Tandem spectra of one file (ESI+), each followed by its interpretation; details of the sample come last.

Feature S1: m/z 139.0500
[40.973   21; 41.039   36; 43.021   22; 66.036   297; 77.043   29; 84.960   324; 93.045   1000 "C5H5N2+ (CH2O2 lost)"; 103.050   57; 116.931   36; 121.038   991 "C6H5N2O+ (H2O lost)"]
ID: C6H7N2O2+; most likely C6H6N2O2 as [M+H]+. No structure assigned. RT 1.0 min.
Candidates for C6H6N2O2 [M+H]+, with the chance of each: 2-aminonicotinic acid, Nc1ncccc1C(=O)O, p=0.30; Urocanic acid, O=C(O)C=Cc1cnc[nH]1, p=0.11; other, p=0.59

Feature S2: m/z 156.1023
[41.042   360; 55.056   495; 67.055   819 "C5H7+ (C3H7NO2 lost)"; 69.070   554 "C5H9+ (C3H5NO2 lost)"; 77.039   832 "C6H5+ (C2H9NO2 lost)"; 83.085   448 "C6H11+ (C2H3NO2 lost)"; 91.054   452 "C7H7+ (CH7NO2 lost)"; 93.071   745 "C7H9+ (CH5NO2 lost)"; 97.066   1000 "C6H9O+ (C2H5NO lost)"; 111.082   388 "C7H11O+ (CH3NO lost)"]
ID: C8H14NO2+; most likely C8H13NO2 as [M+H]+. No structure assigned. RT 2.3 min.
Candidates for C8H13NO2 [M+H]+, with the chance of each: Bemegride, CCC1(C)CC(=O)NC(=O)C1, p=0.11; other, p=0.89

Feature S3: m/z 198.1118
[55.018   221 "C3H3O+"; 71.952   133; 77.038   166 "C6H5+"; 84.961   435; 91.052   405; 93.071   182 "C7H9+"; 95.047   123; 97.065   1000 "C6H9O+"; 107.086   130 "C8H11+ (C2H5NO3 lost)"; 180.095   126]
ID: The ion is C10H16NO3+. RT 2.4 min.

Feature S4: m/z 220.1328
[100.932   139; 117.936   144; 174.090   329 "C11H12NO+ (C2H6O lost)"; 176.069   299 "C10H10NO2+ (C3H8 lost)"; 176.106   124 "C11H14NO+ (C2H4O lost)"; 177.078   241; 188.104   100; 192.105   131; 192.139   196 "C12H18NO+ (CO lost)"; 220.133   1000 "C13H18NO2+ precursor"]
ID: C13H18NO2+; most likely C13H17NO2 as [M+H]+. No structure assigned. RT 2.5 min.

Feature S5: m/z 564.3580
[87.045   37 "C4H7O2+"; 89.059   438 "C4H9O2+"; 133.086   407 "C6H13O3+"; 175.090   52; 177.111   105 "C8H17O4+"; 221.139   192 "C10H21O5+"; 459.297   85; 547.315   81; 547.337   619 "C24H51O13+ (NH3 lost)"; 564.357   1000 "C24H54NO13+ precursor"]
ID: Level 3: C24H50O13 | [M+NH4]+ | dodecaethylene glycol or isomer | OCCOCCOCCOCCOCCOCCOCCOCCOCCOCCOCCOCCO. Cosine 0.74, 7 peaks. RT 2.5 min.

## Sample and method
Source given for the study: unidentified soil organisms
Acquired on: TripleTOF 5600
Study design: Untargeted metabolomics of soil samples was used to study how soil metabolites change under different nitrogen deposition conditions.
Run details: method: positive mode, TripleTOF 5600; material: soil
Study: Nitrogen deposition soil samples
Accession: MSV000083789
